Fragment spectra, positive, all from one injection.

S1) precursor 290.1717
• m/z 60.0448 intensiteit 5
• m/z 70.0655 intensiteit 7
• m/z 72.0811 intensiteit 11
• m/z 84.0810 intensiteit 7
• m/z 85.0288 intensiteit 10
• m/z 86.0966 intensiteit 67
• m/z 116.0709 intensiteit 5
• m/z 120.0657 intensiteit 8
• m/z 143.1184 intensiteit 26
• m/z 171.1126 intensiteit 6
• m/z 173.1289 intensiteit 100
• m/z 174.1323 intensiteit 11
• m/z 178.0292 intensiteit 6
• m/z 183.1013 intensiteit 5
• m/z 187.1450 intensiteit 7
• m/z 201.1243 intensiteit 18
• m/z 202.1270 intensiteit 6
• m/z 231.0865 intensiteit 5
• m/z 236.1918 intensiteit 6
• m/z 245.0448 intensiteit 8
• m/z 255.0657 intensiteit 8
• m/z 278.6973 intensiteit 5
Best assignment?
C12H24N3O5+; most likely C12H23N3O5 as [M+H]+. No structure assigned. Class: Carboxylic acids and derivatives. Elutes at 0.6 min.
Structure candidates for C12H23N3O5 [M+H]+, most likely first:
0.08 Leu-Ser-Ala, CC(C)CC(N)C(=O)NC(CO)C(=O)NC(C)C(=O)O
0.07 Ser-Leu-Ala, CC(C)CC(NC(=O)C(N)CO)C(=O)NC(C)C(=O)O
0.06 Gly-Leu-Thr, CC(C)CC(NC(=O)CN)C(=O)NC(C(=O)O)C(C)O
0.79 something else
Peak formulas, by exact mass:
m/z 60.0448 C2H6NO+
m/z 70.0655 C4H8N+
m/z 72.0811 C4H10N+
m/z 84.0810 C5H10N+
m/z 85.0288 C4H5O2+
m/z 86.0966 C5H12N+
m/z 116.0709 C5H10NO2+ (C7H14N2O3 lost)
m/z 120.0657 C4H10NO3+ (C8H14N2O2 lost)
m/z 143.1184 C7H15N2O+ (C5H9NO4 lost)
m/z 171.1126 C8H15N2O2+ (C4H9NO3 lost)
m/z 173.1289 C8H17N2O2+ (C4H7NO3 lost)
m/z 183.1013 C10H15O3+ (C2H9N3O2 lost)
m/z 187.1450 C9H19N2O2+ (C3H5NO3 lost)
m/z 201.1243 C9H17N2O3+ (C3H7NO2 lost)

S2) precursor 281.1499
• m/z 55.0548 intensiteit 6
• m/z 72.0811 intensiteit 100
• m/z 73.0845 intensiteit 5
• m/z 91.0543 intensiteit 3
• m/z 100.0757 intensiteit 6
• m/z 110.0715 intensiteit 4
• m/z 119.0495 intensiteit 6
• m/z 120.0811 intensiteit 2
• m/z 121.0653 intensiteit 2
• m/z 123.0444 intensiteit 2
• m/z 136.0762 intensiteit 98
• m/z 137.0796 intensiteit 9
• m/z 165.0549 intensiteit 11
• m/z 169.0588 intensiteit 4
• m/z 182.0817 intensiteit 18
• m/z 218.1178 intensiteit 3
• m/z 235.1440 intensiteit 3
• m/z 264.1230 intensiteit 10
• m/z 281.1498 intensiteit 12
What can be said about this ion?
Formula C14H20N2O4, ion [M+H]+. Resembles Val-Tyr (CC(C)C(N)C(=O)NC(Cc1ccc(O)cc1)C(=O)O) but not peak for peak; possibly an isomer. The spectrum does not separate it from Tyrosyl-Valine (CC(C)C(NC(=O)C(N)Cc1ccc(O)cc1)C(=O)O). (Organic acids and derivatives > Carboxylic acids and derivatives). Elutes at 0.6 min.
Peak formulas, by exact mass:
m/z 55.0548 C4H7+
m/z 72.0811 C4H10N+
m/z 91.0543 C7H7+ (C7H14N2O4 lost)
m/z 119.0495 C8H7O+ (C6H14N2O3 lost)
m/z 123.0444 C7H7O2+ (C7H14N2O2 lost)
m/z 136.0762 C8H10NO+ (C6H11NO3 lost)
m/z 165.0549 C9H9O3+ (C5H12N2O lost)
m/z 182.0817 C9H12NO3+ (C5H9NO lost)
m/z 235.1440 C13H19N2O2+ (CH2O2 lost)
m/z 281.1498 C14H21N2O4+ precursor

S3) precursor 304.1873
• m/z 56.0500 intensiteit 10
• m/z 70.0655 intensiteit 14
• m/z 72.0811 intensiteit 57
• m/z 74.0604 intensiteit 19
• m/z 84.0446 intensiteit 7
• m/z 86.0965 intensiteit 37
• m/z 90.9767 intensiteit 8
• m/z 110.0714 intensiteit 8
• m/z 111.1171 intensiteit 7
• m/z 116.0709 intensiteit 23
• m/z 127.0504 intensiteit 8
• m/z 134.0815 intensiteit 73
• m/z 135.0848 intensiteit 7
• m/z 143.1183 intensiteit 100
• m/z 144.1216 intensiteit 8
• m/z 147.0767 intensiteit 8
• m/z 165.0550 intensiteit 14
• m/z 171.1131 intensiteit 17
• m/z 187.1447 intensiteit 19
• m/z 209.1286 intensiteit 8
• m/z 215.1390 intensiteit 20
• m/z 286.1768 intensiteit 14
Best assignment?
C13H26N3O5+; most likely C13H25N3O5 as [M+H]+. No structure assigned. Elutes at 0.6 min.
Peak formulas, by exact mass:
m/z 56.0500 C3H6N+
m/z 70.0655 C4H8N+
m/z 72.0811 C4H10N+
m/z 74.0604 C3H8NO+
m/z 84.0446 C4H6NO+
m/z 86.0965 C5H12N+
m/z 110.0714 C5H8N3+ (C8H18O5 lost)
m/z 111.1171 C8H15+ (C5H11N3O5 lost)
m/z 116.0709 C5H10NO2+ (C8H16N2O3 lost)
m/z 127.0504 C5H7N2O2+ (C8H19NO3 lost)
m/z 134.0815 C5H12NO3+ (C8H14N2O2 lost)
m/z 143.1183 C7H15N2O+ (C6H11NO4 lost)
m/z 147.0767 C5H11N2O3+ (C8H15NO2 lost)
m/z 165.0550 C9H9O3+ (C4H17N3O2 lost)
m/z 171.1131 C8H15N2O2+ (C5H11NO3 lost)
m/z 187.1447 C9H19N2O2+ (C4H7NO3 lost)
m/z 209.1286 C11H17N2O2+ (C2H9NO3 lost)
m/z 215.1390 C10H19N2O3+ (C3H7NO2 lost)
m/z 286.1768 C13H24N3O4+ (H2O lost)

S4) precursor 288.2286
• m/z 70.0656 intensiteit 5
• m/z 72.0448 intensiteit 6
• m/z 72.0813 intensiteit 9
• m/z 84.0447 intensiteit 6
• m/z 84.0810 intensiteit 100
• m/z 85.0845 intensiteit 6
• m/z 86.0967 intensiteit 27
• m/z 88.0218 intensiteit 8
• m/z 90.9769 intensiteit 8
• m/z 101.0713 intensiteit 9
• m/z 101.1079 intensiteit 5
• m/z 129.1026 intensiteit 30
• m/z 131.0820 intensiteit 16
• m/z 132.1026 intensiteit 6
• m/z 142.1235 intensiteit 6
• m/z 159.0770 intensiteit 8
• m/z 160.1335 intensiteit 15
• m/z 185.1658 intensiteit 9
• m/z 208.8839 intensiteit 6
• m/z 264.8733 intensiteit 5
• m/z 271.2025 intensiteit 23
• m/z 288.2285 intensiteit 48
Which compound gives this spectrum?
C14H30N3O3+; most likely C14H29N3O3 as [M+H]+. No structure assigned. Class: Carboxylic acids and derivatives. Elutes at 0.7 min.
Structure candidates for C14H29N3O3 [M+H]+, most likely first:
0.16 CCOC(=O)C(CC(C)C)NC(=O)C(N)CCCCN
0.09 NCCCCC(N)C(=O)NCCCCCCCC(=O)O (in silico)
0.05 2-amino-6-(8-aminooctanoylamino)hexanoic acid, NCCCCCCCC(=O)NCCCCC(N)C(=O)O
0.04 6-amino-2-(8-aminooctanoylamino)hexanoic acid, NCCCCCCCC(=O)NC(CCCCN)C(=O)O
0.66 something else
Peak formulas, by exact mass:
m/z 70.0656 C4H8N+
m/z 72.0448 C3H6NO+
m/z 72.0813 C4H10N+
m/z 84.0447 C4H6NO+
m/z 84.0810 C5H10N+
m/z 86.0967 C5H12N+
m/z 101.0713 C4H9N2O+ (C10H21NO2 lost)
m/z 101.1079 C5H13N2+ (C9H17NO3 lost)
m/z 129.1026 C6H13N2O+ (C8H17NO2 lost)
m/z 131.0820 C5H11N2O2+ (C9H19NO lost)
m/z 132.1026 C6H14NO2+ (C8H16N2O lost)
m/z 142.1235 C8H16NO+ (C6H14N2O2 lost)
m/z 159.0770 C6H11N2O3+ (C8H19N lost)
m/z 160.1335 C8H18NO2+ (C6H12N2O lost)
m/z 185.1658 C10H21N2O+ (C4H9NO2 lost)
m/z 271.2025 C14H27N2O3+ (NH3 lost)
m/z 288.2285 C14H30N3O3+ precursor

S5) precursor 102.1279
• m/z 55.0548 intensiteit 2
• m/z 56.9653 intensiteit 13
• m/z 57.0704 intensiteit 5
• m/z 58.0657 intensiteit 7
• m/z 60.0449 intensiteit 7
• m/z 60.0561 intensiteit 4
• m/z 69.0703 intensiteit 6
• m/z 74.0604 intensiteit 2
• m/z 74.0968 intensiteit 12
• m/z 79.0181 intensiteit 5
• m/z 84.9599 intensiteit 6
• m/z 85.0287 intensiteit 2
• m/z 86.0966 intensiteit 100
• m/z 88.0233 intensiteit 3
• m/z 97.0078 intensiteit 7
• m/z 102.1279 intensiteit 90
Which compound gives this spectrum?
C6H16N+; most likely C6H15N as [M+H]+. No structure assigned. Class: Organonitrogen compounds. Elutes at 0.7 min.
Structure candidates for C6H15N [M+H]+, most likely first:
0.41 Triethylamine, CCN(CC)CC
0.06 N,N-dimethylbutylamine, CCCCN(C)C
0.04 hexylamine, CCCCCCN
0.49 something else
Peak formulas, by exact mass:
m/z 57.0704 C4H9+ (C2H7N lost)
m/z 58.0657 C3H8N+ (C3H8 lost)
m/z 74.0968 C4H12N+ (C2H4 lost)
m/z 86.0966 C5H12N+ (CH4 lost)
m/z 102.1279 C6H16N+ precursor

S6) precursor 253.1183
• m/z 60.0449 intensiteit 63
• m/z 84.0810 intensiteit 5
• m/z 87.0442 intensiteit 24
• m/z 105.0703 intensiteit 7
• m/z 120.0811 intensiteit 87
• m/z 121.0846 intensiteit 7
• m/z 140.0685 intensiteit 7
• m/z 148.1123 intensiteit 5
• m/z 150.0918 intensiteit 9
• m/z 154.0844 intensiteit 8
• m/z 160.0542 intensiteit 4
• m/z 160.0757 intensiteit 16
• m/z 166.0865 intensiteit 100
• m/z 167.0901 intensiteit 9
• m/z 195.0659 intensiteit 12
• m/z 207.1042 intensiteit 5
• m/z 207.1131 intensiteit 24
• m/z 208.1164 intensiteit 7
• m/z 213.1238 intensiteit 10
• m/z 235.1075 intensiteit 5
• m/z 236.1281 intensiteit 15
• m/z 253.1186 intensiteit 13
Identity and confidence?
Level 3: C12H16N2O4 | [M+H]+ | Ser-phe or isomer | c1ccccc1CC(NC(=O)C(N)CO)C(=O)O. Elutes at 0.8 min.
Peak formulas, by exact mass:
m/z 60.0449 C2H6NO+ (C10H11NO3 lost)
m/z 84.0810 C5H10N+ (C7H7NO4 lost)
m/z 105.0703 C8H9+ (C4H8N2O4 lost)
m/z 120.0811 C8H10N+ (C4H7NO4 lost)
m/z 150.0918 C9H12NO+ (C3H5NO3 lost)
m/z 166.0865 C9H12NO2+ (C3H5NO2 lost)
m/z 207.1131 C11H15N2O2+ (CH2O2 lost)
m/z 235.1075 C12H15N2O3+ (H2O lost)
m/z 253.1186 C12H17N2O4+ precursor

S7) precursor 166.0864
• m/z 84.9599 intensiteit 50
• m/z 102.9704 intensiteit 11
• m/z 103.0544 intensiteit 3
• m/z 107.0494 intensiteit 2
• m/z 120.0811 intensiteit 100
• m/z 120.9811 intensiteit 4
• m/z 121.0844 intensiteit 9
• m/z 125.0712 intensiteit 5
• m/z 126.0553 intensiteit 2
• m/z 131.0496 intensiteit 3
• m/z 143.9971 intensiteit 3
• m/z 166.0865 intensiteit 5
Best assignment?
The ion is C9H12NO2+. Possibly formed in the source. Elutes at 0.9 min.
Peak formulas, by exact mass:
m/z 120.0811 C8H10N+ (CH2O2 lost)
m/z 166.0865 C9H12NO2+ precursor

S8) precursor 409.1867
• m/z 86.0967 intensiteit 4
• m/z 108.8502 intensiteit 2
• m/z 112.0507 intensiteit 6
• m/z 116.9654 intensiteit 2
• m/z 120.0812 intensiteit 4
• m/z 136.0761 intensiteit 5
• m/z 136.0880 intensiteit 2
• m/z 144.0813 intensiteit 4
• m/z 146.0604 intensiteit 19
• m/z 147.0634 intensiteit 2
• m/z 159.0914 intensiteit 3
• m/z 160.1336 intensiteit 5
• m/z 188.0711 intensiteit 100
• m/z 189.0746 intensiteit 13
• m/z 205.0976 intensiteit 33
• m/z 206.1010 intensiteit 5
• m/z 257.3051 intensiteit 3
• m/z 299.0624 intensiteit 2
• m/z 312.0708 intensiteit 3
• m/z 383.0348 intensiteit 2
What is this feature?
The ion is C22H25N4O4+. Class: Indoles and derivatives. Elutes at 1.0 min.
Structure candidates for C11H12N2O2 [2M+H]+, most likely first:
0.30 Tryptophan, NC(Cc1c[nH]c2ccccc12)C(=O)O
0.70 something else
Peak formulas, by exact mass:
m/z 112.0507 C4H6N3O+
m/z 120.0812 C8H10N+
m/z 136.0761 C8H10NO+
m/z 146.0604 C9H8NO+
m/z 160.1336 C8H18NO2+
m/z 188.0711 C11H10NO2+
m/z 205.0976 C11H13N2O2+

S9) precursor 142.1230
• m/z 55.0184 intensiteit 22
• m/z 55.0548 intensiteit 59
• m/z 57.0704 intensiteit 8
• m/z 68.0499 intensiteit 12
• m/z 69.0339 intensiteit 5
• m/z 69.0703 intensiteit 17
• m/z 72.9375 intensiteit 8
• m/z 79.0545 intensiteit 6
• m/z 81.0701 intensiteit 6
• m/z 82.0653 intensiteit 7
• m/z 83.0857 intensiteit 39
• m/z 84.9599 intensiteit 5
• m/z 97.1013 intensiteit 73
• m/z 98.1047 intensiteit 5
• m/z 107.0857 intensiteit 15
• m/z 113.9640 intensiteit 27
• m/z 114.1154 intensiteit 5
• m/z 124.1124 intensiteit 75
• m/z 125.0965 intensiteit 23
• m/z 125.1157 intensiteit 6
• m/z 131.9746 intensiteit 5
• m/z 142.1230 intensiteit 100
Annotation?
The ion is C8H16NO+. Elutes at 1.0 min.
Peak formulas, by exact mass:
m/z 55.0184 C3H3O+ (C5H13N lost)
m/z 55.0548 C4H7+ (C4H9NO lost)
m/z 57.0704 C4H9+ (C4H7NO lost)
m/z 68.0499 C4H6N+ (C4H10O lost)
m/z 69.0339 C4H5O+ (C4H11N lost)
m/z 69.0703 C5H9+ (C3H7NO lost)
m/z 79.0545 C6H7+ (C2H9NO lost)
m/z 81.0701 C6H9+ (C2H7NO lost)
m/z 82.0653 C5H8N+ (C3H8O lost)
m/z 83.0857 C6H11+ (C2H5NO lost)
m/z 97.1013 C7H13+ (CH3NO lost)
m/z 107.0857 C8H11+ (H2O + NH3 lost)
m/z 124.1124 C8H14N+ (H2O lost)
m/z 125.0965 C8H13O+ (NH3 lost)
m/z 142.1230 C8H16NO+ precursor

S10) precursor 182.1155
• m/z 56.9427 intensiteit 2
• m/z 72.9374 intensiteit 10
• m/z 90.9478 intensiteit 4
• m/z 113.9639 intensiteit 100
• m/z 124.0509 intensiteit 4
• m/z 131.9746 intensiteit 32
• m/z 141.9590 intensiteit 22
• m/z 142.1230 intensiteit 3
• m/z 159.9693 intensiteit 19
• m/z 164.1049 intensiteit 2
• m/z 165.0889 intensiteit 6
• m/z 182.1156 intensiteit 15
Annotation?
Not annotated. Elutes at 1.0 min.

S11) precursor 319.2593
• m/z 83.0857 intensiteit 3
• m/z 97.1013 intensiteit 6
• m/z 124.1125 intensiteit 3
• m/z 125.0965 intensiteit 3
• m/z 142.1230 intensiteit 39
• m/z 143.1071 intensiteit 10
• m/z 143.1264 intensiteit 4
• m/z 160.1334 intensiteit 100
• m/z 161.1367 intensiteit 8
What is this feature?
The ion is C16H35N2O4+. Elutes at 1.0 min.
Peak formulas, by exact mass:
m/z 97.1013 C7H13+
m/z 142.1230 C8H16NO+ (C8H19NO3 lost)
m/z 143.1071 C8H15O2+ (C8H20N2O2 lost)
m/z 160.1334 C8H18NO2+ (C8H17NO2 lost)

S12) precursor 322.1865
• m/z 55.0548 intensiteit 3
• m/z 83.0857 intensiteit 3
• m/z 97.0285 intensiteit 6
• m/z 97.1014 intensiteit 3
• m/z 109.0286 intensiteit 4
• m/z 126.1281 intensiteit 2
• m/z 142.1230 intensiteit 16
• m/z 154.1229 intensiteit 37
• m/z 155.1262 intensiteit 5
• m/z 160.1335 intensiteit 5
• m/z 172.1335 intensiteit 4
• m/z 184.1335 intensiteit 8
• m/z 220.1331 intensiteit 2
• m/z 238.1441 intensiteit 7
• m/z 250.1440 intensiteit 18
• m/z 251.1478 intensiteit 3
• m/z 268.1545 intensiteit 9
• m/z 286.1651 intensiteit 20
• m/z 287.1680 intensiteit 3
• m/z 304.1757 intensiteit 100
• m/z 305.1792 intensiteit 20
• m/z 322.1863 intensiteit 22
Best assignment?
C14H28NO7+; most likely C14H27NO7 as [M+H]+. No structure assigned. Elutes at 1.1 min.
Peak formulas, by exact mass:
m/z 97.0285 C5H5O2+
m/z 109.0286 C6H5O2+
m/z 142.1230 C8H16NO+ (C6H12O6 lost)
m/z 154.1229 C9H16NO+ (C5H12O6 lost)
m/z 160.1335 C8H18NO2+ (C6H10O5 lost)
m/z 184.1335 C10H18NO2+ (C4H10O5 lost)
m/z 238.1441 C13H20NO3+ (CH8O4 lost)
m/z 250.1440 C14H20NO3+ (H8O4 lost)
m/z 268.1545 C14H22NO4+ (3 H2O lost)
m/z 286.1651 C14H24NO5+ (2 H2O lost)
m/z 304.1757 C14H26NO6+ (H2O lost)
m/z 322.1863 C14H28NO7+ precursor

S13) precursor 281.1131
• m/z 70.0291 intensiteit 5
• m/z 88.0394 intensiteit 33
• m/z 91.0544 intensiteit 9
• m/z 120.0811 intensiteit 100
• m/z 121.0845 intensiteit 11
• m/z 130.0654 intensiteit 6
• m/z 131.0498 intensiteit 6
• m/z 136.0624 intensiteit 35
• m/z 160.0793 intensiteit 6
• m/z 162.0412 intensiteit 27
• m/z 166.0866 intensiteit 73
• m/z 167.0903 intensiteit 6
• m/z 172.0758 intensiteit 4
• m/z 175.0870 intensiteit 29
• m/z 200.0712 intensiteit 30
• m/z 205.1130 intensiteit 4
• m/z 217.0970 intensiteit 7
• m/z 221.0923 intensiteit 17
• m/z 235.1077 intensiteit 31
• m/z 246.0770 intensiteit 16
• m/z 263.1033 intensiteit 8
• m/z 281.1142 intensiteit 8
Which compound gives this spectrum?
[M+H]+, C13H16N2O5, NC(CC(=O)O)C(O)=NC(Cc1ccccc1)C(=O)O, Asp-Phe [level 2]. Elutes at 1.1 min.
Peak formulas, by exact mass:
m/z 70.0291 C3H4NO+
m/z 88.0394 C3H6NO2+ (C10H11NO3 lost)
m/z 91.0544 C7H7+ benzyl/tropylium
m/z 120.0811 C8H10N+ phenylalanine immonium
m/z 130.0654 C9H8N+ (C4H9NO5 lost)
m/z 131.0498 C9H7O+ (C4H10N2O4 lost)
m/z 166.0866 C9H12NO2+ (C4H5NO3 lost)
m/z 172.0758 C11H10NO+ (C2H7NO4 lost)
m/z 175.0870 C10H11N2O+ (C3H6O4 lost)
m/z 200.0712 C12H10NO2+ (CH7NO3 lost)
m/z 217.0970 C12H13N2O2+ (CH2O2 + H2O lost)
m/z 221.0923 C11H13N2O3+ (*C(N)C(O)=NC(Cc1ccccc1)C(=O)O)
m/z 235.1077 C12H15N2O3+ (CH2O2 lost)
m/z 246.0770 C13H12NO4+ (H2O + NH3 lost)
m/z 263.1033 C13H15N2O4+ (H2O lost)
m/z 281.1142 C13H17N2O5+ precursor

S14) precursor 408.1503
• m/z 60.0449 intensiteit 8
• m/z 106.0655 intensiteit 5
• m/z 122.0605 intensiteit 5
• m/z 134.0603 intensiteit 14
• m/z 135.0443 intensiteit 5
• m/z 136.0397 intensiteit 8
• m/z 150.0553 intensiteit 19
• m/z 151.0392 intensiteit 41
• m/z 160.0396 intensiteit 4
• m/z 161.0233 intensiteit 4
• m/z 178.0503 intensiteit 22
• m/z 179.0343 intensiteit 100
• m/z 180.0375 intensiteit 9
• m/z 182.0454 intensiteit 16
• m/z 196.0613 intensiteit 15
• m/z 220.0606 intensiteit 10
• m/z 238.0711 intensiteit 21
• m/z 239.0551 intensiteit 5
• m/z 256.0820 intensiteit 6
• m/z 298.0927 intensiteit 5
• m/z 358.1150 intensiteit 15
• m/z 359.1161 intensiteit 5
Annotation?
The ion is C16H26NO11+. Class: Organooxygen compounds. Elutes at 1.1 min.
Peak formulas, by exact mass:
m/z 60.0449 C2H6NO+
m/z 106.0655 C7H8N+
m/z 122.0605 C7H8NO+
m/z 134.0603 C8H8NO+
m/z 135.0443 C8H7O2+
m/z 136.0397 C7H6NO2+
m/z 150.0553 C8H8NO2+
m/z 151.0392 C8H7O3+
m/z 160.0396 C9H6NO2+
m/z 161.0233 C9H5O3+
m/z 178.0503 C9H8NO3+
m/z 179.0343 C9H7O4+
m/z 182.0454 C8H8NO4+
m/z 196.0613 C9H10NO4+
m/z 220.0606 C11H10NO4+ (C5H16O7 lost)
m/z 256.0820 C11H14NO6+ (C5H12O5 lost)
m/z 298.0927 C13H16NO7+ (C3H10O4 lost)
m/z 358.1150 C15H20NO9+ (CH6O2 lost)

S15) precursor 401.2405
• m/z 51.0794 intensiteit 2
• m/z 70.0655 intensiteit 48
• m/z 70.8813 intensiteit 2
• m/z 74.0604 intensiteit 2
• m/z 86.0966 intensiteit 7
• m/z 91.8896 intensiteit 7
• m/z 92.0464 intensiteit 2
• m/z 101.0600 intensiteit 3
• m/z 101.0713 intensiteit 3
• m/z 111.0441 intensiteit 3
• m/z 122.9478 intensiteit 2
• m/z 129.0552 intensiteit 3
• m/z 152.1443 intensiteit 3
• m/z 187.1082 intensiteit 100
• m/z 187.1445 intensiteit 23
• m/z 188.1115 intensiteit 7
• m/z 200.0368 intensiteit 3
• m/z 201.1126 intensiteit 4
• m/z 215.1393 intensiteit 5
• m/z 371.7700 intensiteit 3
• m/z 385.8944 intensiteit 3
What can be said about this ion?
C18H33N4O6+; most likely C18H32N4O6 as [M+H]+. No structure assigned. Class: Polypeptides. Elutes at 1.2 min.
Structure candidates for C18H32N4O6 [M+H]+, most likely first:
0.08 CCC(C)C(NC(=O)C(N)C(C)O)C(=O)N1CCCC1C(=O)NC(C)C(=O)O (in silico)
0.06 CC(C)CC(NC(=O)C(N)C(C)O)C(=O)N1CCCC1C(=O)NC(C)C(=O)O (in silico)
0.86 something else
Peak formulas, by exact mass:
m/z 70.0655 C4H8N+
m/z 86.0966 C5H12N+
m/z 187.1082 C8H15N2O3+
m/z 187.1445 C9H19N2O2+
m/z 215.1393 C10H19N2O3+ (C8H14N2O3 lost)

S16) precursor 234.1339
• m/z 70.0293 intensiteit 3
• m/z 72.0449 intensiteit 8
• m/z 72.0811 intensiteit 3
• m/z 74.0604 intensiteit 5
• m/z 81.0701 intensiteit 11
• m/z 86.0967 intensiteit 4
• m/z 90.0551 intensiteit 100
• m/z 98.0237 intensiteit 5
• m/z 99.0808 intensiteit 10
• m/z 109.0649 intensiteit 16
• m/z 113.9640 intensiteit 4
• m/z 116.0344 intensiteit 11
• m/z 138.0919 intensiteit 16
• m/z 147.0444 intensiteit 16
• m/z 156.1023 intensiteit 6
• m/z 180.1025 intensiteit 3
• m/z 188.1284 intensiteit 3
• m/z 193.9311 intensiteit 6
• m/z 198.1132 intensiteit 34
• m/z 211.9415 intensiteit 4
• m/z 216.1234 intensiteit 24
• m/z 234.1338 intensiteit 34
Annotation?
C10H20NO5+; most likely C10H19NO5 as [M+H]+. No structure assigned. Elutes at 1.3 min.
Structure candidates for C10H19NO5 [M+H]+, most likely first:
0.20 CC(O)C(C)(C)C(O)C(=O)NCCC(=O)O
0.10 CCC(C)(CO)C(O)C(=O)NCCC(=O)O (in silico)
0.03 CC(C)(CCO)C(O)C(=O)NCCC(=O)O
0.67 something else
Peak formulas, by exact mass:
m/z 72.0449 C3H6NO+ (C7H14O4 lost)
m/z 74.0604 C3H8NO+ (C7H12O4 lost)
m/z 81.0701 C6H9+ (C4H11NO5 lost)
m/z 86.0967 C5H12N+ (C5H8O5 lost)
m/z 90.0551 C3H8NO2+ (C7H12O3 lost)
m/z 98.0237 C4H4NO2+ (C6H16O3 lost)
m/z 99.0808 C6H11O+ (C4H9NO4 lost)
m/z 109.0649 C7H9O+ (C3H11NO4 lost)
m/z 116.0344 C4H6NO3+ (C6H14O2 lost)
m/z 138.0919 C8H12NO+ (C2H8O4 lost)
m/z 156.1023 C8H14NO2+ (C2H6O3 lost)
m/z 198.1132 C10H16NO3+ (2 H2O lost)
m/z 216.1234 C10H18NO4+ (H2O lost)
m/z 234.1338 C10H20NO5+ precursor

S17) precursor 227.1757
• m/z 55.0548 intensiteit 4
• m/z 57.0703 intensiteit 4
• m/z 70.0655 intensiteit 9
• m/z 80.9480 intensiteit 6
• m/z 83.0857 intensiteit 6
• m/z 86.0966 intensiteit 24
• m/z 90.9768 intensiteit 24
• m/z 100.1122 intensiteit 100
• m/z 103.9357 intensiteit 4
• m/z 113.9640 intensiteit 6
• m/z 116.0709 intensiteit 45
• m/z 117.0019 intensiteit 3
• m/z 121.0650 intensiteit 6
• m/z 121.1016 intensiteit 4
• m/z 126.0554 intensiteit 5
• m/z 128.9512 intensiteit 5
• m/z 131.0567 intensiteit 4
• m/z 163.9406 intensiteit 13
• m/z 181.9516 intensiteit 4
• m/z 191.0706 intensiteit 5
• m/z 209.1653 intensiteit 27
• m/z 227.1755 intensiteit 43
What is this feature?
Best ion formula, uncertain: C12H23N2O2+. Elutes at 1.4 min.
Peak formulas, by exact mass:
m/z 55.0548 C4H7+ (C8H16N2O2 lost)
m/z 57.0703 C4H9+ (C8H14N2O2 lost)
m/z 70.0655 C4H8N+ (C8H15NO2 lost)
m/z 83.0857 C6H11+ (C6H12N2O2 lost)
m/z 86.0966 C5H12N+ (C7H11NO2 lost)
m/z 100.1122 C6H14N+ (C6H9NO2 lost)
m/z 116.0709 C5H10NO2+ (C7H13N lost)
m/z 121.0650 C8H9O+ (C4H14N2O lost)
m/z 126.0554 C6H8NO2+ (C6H15N lost)
m/z 209.1653 C12H21N2O+ (H2O lost)
m/z 227.1755 C12H23N2O2+ precursor

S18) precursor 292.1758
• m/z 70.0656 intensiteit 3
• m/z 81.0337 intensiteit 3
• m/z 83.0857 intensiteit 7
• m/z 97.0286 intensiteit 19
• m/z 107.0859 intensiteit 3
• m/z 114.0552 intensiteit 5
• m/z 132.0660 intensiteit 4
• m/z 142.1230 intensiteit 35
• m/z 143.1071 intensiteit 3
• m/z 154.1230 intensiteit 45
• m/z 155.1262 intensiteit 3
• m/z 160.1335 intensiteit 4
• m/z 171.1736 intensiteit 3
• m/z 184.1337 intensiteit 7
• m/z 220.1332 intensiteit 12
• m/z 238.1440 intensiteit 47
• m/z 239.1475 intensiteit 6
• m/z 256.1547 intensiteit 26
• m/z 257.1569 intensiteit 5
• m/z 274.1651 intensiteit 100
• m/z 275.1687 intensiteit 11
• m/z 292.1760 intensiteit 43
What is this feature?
C13H26NO6+; most likely C13H25NO6 as [M+H]+. No structure assigned. Elutes at 1.5 min.
Peak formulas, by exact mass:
m/z 83.0857 C6H11+
m/z 97.0286 C5H5O2+ (C8H21NO4 lost)
m/z 114.0552 C5H8NO2+ (C8H18O4 lost)
m/z 132.0660 C5H10NO3+ (C8H16O3 lost)
m/z 142.1230 C8H16NO+ (C5H10O5 lost)
m/z 154.1230 C9H16NO+ (C4H10O5 lost)
m/z 184.1337 C10H18NO2+ (C3H8O4 lost)
m/z 220.1332 C13H18NO2+ (H8O4 lost)
m/z 238.1440 C13H20NO3+ (3 H2O lost)
m/z 256.1547 C13H22NO4+ (2 H2O lost)
m/z 274.1651 C13H24NO5+ (H2O lost)
m/z 292.1760 C13H26NO6+ precursor

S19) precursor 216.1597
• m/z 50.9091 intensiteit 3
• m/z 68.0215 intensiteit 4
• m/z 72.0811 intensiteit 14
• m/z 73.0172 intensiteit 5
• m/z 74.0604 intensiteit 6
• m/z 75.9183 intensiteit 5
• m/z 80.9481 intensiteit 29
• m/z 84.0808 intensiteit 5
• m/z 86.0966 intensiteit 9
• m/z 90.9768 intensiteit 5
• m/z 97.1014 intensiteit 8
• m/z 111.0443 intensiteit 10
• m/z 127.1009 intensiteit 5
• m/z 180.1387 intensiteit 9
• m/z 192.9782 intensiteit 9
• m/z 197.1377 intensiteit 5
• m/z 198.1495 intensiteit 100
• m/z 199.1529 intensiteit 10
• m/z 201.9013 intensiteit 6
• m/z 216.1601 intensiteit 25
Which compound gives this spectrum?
The ion is C11H22NO3+. Elutes at 1.7 min.
Peak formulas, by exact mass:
m/z 72.0811 C4H10N+ (C7H12O3 lost)
m/z 74.0604 C3H8NO+ (C8H14O2 lost)
m/z 84.0808 C5H10N+ (C6H12O3 lost)
m/z 86.0966 C5H12N+ (C6H10O3 lost)
m/z 97.1014 C7H13+ (C4H9NO3 lost)
m/z 111.0443 C6H7O2+ (C5H15NO lost)
m/z 180.1387 C11H18NO+ (2 H2O lost)
m/z 198.1495 C11H20NO2+ (H2O lost)
m/z 216.1601 C11H22NO3+ precursor

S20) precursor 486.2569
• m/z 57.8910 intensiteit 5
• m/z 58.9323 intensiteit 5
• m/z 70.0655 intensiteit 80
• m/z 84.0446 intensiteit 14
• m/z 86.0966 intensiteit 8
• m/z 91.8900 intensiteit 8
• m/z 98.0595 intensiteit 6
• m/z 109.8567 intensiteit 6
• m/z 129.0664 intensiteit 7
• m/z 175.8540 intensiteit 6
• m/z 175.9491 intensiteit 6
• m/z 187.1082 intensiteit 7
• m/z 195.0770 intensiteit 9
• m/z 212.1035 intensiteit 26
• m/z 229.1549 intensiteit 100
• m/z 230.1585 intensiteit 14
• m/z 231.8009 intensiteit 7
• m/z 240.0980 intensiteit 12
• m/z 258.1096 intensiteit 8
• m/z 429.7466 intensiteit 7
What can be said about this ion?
C21H36N5O8+; most likely C21H35N5O8 as [M+H]+. No structure assigned. Elutes at 2.0 min.
Structure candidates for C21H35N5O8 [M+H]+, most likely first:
0.06 CC(C)CC(NC(=O)C1CCCN1C(=O)C(CCC(N)=O)NC(=O)C(N)CCC(=O)O)C(=O)O (in silico)
0.05 CCC(C)C(NC(=O)C1CCCN1C(=O)C(CCC(N)=O)NC(=O)C(N)CCC(=O)O)C(=O)O (in silico)
0.89 something else
Peak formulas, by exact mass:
m/z 70.0655 C4H8N+
m/z 84.0446 C4H6NO+
m/z 86.0966 C5H12N+
m/z 98.0595 C5H8NO+
m/z 129.0664 C5H9N2O2+
m/z 187.1082 C8H15N2O3+
m/z 195.0770 C9H11N2O3+
m/z 212.1035 C9H14N3O3+
m/z 229.1549 C11H21N2O3+
m/z 240.0980 C10H14N3O4+
m/z 258.1096 C10H16N3O5+

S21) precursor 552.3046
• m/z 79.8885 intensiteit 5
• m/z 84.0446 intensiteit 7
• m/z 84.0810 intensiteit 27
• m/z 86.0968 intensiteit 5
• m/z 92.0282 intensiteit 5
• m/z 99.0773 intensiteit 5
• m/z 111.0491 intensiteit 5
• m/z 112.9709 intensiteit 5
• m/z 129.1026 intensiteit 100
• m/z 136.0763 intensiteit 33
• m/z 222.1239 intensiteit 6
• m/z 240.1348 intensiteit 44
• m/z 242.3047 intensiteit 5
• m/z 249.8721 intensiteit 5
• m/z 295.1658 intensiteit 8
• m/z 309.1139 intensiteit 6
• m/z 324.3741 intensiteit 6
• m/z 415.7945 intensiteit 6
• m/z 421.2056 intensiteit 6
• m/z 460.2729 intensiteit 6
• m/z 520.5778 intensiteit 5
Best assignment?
C26H42N5O8+; most likely C26H41N5O8 as [M+H]+. No structure assigned. Class: Polypeptides. Elutes at 2.0 min.
Structure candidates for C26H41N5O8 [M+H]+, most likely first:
0.06 CCC(C)C(NC(=O)C(Cc1ccc(O)cc1)NC(=O)C(CCCCN)NC(=O)C(N)CCC(=O)O)C(=O)O (in silico)
0.05 CC(C)CC(NC(=O)C(Cc1ccc(O)cc1)NC(=O)C(CCCCN)NC(=O)C(N)CCC(=O)O)C(=O)O (in silico)
0.89 something else
Peak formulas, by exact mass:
m/z 84.0446 C4H6NO+
m/z 84.0810 C5H10N+
m/z 86.0968 C5H12N+
m/z 129.1026 C6H13N2O+
m/z 136.0763 C8H10NO+
m/z 222.1239 C11H16N3O2+
m/z 240.1348 C11H18N3O3+
m/z 295.1658 C15H23N2O4+

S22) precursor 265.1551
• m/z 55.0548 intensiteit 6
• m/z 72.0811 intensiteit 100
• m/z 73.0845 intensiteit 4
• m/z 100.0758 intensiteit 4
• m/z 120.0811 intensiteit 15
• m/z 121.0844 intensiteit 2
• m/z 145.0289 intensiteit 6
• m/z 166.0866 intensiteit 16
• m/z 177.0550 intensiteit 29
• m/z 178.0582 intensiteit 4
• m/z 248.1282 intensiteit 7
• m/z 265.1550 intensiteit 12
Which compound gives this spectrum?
Best structure, with high confidence: Feruloylputrescine, COc1cc(C=CC(=O)NCCCCN)ccc1O (C14H20N2O3, [M+H]+). Class: Cinnamic acids and derivatives. Elutes at 2.0 min.
Structure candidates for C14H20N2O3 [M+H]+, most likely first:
0.91 Feruloylputrescine, COc1cc(C=CC(=O)NCCCCN)ccc1O
0.09 something else
Peak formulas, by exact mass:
m/z 55.0548 C4H7+
m/z 72.0811 C4H10N+ (*CCCCN)
m/z 100.0758 C5H10NO+ (C9H11NO2 lost)
m/z 120.0811 C8H10N+ (C6H11NO3 lost)
m/z 145.0289 C9H5O2+ (C5H16N2O lost)
m/z 166.0866 C9H12NO2+ (C5H9NO lost)
m/z 177.0550 C10H9O3+ feruloyl acylium
m/z 248.1282 C14H18NO3+ (NH3 lost)
m/z 265.1550 C14H21N2O3+ precursor

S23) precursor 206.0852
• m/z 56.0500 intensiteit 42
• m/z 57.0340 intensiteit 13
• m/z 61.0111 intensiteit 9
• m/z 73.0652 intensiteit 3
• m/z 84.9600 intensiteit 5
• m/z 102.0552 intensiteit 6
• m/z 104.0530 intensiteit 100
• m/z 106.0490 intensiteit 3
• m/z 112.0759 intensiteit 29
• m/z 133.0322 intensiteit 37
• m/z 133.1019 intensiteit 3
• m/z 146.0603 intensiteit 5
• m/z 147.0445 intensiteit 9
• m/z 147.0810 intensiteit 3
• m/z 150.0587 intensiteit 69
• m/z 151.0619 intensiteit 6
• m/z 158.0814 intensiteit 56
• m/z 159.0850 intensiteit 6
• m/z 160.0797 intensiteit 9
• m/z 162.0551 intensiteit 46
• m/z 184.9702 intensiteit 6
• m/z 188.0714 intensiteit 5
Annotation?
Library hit: CCC(=O)NC(CCSC)C(=O)O; C8H15NO3S; [M+H]+. Elutes at 2.1 min.
Peak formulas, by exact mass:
m/z 56.0500 C3H6N+ (C5H10O3S lost)
m/z 57.0340 C3H5O+ (C5H11NO2S lost)
m/z 61.0111 C2H5S+ (C6H11NO3 lost)
m/z 102.0552 C4H8NO2+ (C4H8OS lost)
m/z 104.0530 C4H10NS+ (C4H6O3 lost)
m/z 112.0759 C6H10NO+ (C2H6O2S lost)
m/z 133.0322 C5H9O2S+ (*C(CCSC)C(=O)O)
m/z 150.0587 C5H12NO2S+ (*NC(CCSC)C(=O)O)
m/z 158.0814 C7H12NO3+ (CH4S lost)
m/z 160.0797 C7H14NOS+ (CH2O2 lost)

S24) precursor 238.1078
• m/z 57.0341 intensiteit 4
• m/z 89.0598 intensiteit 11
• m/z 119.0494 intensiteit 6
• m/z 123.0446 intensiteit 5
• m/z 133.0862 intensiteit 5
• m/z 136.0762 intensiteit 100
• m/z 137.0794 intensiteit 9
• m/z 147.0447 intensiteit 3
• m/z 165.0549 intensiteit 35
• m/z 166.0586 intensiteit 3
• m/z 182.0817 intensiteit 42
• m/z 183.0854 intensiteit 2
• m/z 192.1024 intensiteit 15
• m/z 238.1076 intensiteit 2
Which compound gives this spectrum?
C12H15NO4, [M+H]+, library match (level 2). SMILES CCC(=O)NC(Cc1ccc(O)cc1)C(=O)O. Elutes at 2.1 min.
Peak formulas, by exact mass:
m/z 57.0341 C3H5O+ (C9H11NO3 lost)
m/z 89.0598 C4H9O2+ (C8H7NO2 lost)
m/z 119.0494 C8H7O+ (C4H9NO3 lost)
m/z 123.0446 C7H7O2+ (C5H9NO2 lost)
m/z 133.0862 C6H13O3+ (C6H3NO lost)
m/z 136.0762 C8H10NO+ tyrosine immonium
m/z 147.0447 C9H7O2+ (C3H9NO2 lost)
m/z 165.0549 C9H9O3+ (*C(Cc1ccc(O)cc1)C(=O)O)
m/z 182.0817 C9H12NO3+ (*NC(Cc1ccc(O)cc1)C(=O)O)
m/z 192.1024 C11H14NO2+ (CH2O2 lost)
m/z 238.1076 C12H16NO4+ precursor

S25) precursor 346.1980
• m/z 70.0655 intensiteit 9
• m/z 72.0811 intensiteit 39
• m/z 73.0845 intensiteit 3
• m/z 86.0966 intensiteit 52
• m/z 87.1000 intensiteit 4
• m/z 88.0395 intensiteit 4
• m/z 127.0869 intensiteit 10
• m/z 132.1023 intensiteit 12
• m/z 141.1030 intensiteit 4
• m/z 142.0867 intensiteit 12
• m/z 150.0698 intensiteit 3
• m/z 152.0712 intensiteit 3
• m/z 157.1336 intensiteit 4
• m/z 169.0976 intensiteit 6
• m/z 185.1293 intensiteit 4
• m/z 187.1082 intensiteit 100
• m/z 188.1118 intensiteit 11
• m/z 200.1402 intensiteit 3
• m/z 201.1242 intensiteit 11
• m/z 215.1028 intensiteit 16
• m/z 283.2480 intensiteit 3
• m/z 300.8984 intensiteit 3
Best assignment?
C15H28N3O6+; most likely C15H27N3O6 as [M+H]+. No structure assigned. Class: Polypeptides. Elutes at 2.1 min.
Structure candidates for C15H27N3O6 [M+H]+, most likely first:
0.09 Val-Asp-Ile, CCC(C)C(NC(=O)C(CC(=O)O)NC(=O)C(N)C(C)C)C(=O)O
0.07 Val-Asp-Leu, CC(C)CC(NC(=O)C(CC(=O)O)NC(=O)C(N)C(C)C)C(=O)O
0.84 something else
Peak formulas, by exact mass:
m/z 70.0655 C4H8N+
m/z 72.0811 C4H10N+
m/z 86.0966 C5H12N+
m/z 88.0395 C3H6NO2+
m/z 127.0869 C6H11N2O+
m/z 132.1023 C6H14NO2+
m/z 141.1030 C7H13N2O+
m/z 142.0867 C7H12NO2+
m/z 157.1336 C8H17N2O+ (C7H11NO5 lost)
m/z 169.0976 C8H13N2O2+ (C7H15NO4 lost)
m/z 187.1082 C8H15N2O3+ (C7H13NO3 lost)
m/z 201.1242 C9H17N2O3+ (C6H11NO3 lost)
m/z 215.1028 C9H15N2O4+ (C6H13NO2 lost)

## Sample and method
Species: Homo sapiens
Acquired on: Q Exactive
Preparation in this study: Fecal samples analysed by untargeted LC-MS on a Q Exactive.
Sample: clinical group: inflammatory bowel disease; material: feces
Study: IBD Stool Samples Metabolomics
